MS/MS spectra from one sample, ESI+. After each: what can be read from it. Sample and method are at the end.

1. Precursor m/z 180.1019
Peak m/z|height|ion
80.050|100|C5H6N+
180.102|81|C10H14NO2+ (precursor)
101.060|55|C5H9O2+ (C5H5N lost)
55.055|32|C4H7+
83.049|17|C5H7O+ (C5H7NO lost)
56.965|12|
94.065|11|C6H8N+ (C4H6O2 lost)
150.091|8|C9H12NO+ (CH2O lost)
120.081|7|C8H10N+ (C2H4O2 lost)
59.050|5|C3H7O+
97.991|5|
116.002|4|
134.012|4|
81.053|4|
116.973|3|
Identity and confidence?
Ion formula C10H14NO2+; adduct and structure open. Confidence 1.00. Retention 2.3 min.
Chance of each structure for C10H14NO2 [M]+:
  carboxybutylpyridinium, O=C(O)CCCC[n+]1ccccc1, p=29%
  not listed, p=71%

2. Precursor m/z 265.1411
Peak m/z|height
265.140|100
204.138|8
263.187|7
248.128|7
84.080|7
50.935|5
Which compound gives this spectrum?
Not annotated. Retention 2.3 min.

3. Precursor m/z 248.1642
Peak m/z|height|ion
248.165|100|C15H22NO2+ (precursor)
148.112|43|C10H14N+
120.081|6|C8H10N+
101.059|6|C5H9O2+
170.895|5|
84.960|5|
84.991|4|
54.073|4|
Best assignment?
Ion formula C15H22NO2+; adduct and structure open. Confidence 0.99. Retention 2.4 min.

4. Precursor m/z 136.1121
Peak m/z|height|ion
136.112|100|C9H14N+ (precursor)
91.054|13|C7H7+ (C2H7N lost)
121.088|4|C8H11N+•
119.049|3|
93.070|3|C7H9+ (C2H5N lost)
107.086|2|C8H11+ (CH3N lost)
107.049|2|
66.982|2|
54.948|2|
125.831|2|
54.020|2|
What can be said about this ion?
Ion formula C9H14N+; adduct and structure open. Confidence 1.00. Retention 2.3 min.

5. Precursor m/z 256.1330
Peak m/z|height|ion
256.133|100|C16H18NO2+ (precursor)
156.081|65|C11H10N+
101.060|21|C5H9O2+
55.055|19|C4H7+
83.049|5|C5H7O+
232.928|5|
84.960|5|
204.933|5|
176.938|4|
140.068|4|
233.891|3|
151.907|3|
159.023|3|
Which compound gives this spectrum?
C16H18NO2+; most likely C16H18NO2 as [M]+. No structure assigned. Class: Pyridines and derivatives. Confidence 0.95. Retention 2.4 min.
Chance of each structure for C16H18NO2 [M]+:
  O=C(O)CCCC[n+]1ccc(-c2ccccc2)cc1 (in silico), p=18%
  O=C(O)CCCC[n+]1cccc(-c2ccccc2)c1 (in silico), p=3%
  not listed, p=79%

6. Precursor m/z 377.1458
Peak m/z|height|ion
243.087|100|C12H11N4O2+ (piece *n1c2nc(=O)[nH]c(=O)c-2nc2cc(C)c(C)cc21)
377.145|87|C17H21N4O6+ (precursor)
69.034|16|C4H5O+
172.086|9|C10H10N3+
57.034|9|C3H5O+
359.135|8|C17H19N4O5+ (H2O lost)
99.044|8|C5H7O2+
244.091|5|
216.078|3|C11H10N3O2+
What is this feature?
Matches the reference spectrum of Riboflavin. Formula C17H20N4O6, ion [M+H]+, structure Cc1cc2nc3c(=O)[nH]c(=O)nc-3n(CC(O)C(O)C(O)CO)c2cc1C. Retention 2.5 min.

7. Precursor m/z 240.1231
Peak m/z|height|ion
240.123|100|C12H18NO4+ (precursor)
194.117|66|C11H16NO2+ (CH2O2 lost)
126.056|6|
222.114|5|
52.013|5|
Best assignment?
C12H18NO4+; most likely C12H17NO4 as [M+H]+. No structure assigned. Confidence 0.99. Retention 2.4 min.

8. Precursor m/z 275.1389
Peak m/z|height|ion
112.076|100|C6H10NO+
140.070|72|C7H10NO2+
130.086|61|C6H12NO2+
84.081|55|C5H10N+
257.128|38|C15H17N2O2+ (H2O lost)
275.140|10|C15H19N2O3+ (precursor)
130.065|10|C9H8N+
191.884|6|
54.997|5|
Identity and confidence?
C15H19N2O3+; most likely C15H18N2O3 as [M+H]+. No structure assigned. Confidence 0.96. Retention 2.5 min.
Chance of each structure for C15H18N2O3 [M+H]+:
  O=C(O)CCCCNCC(=O)c1c[nH]c2ccccc12 (in silico), p=10%
  not listed, p=90%

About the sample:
Sample origin: Rattus
MS platform: Q Exactive
Preparation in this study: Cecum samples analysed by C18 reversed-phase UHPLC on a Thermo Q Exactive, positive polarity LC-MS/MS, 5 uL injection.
Material: cecum
Method: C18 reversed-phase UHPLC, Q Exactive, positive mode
Dataset: SEED - Rat Cecum
MassIVE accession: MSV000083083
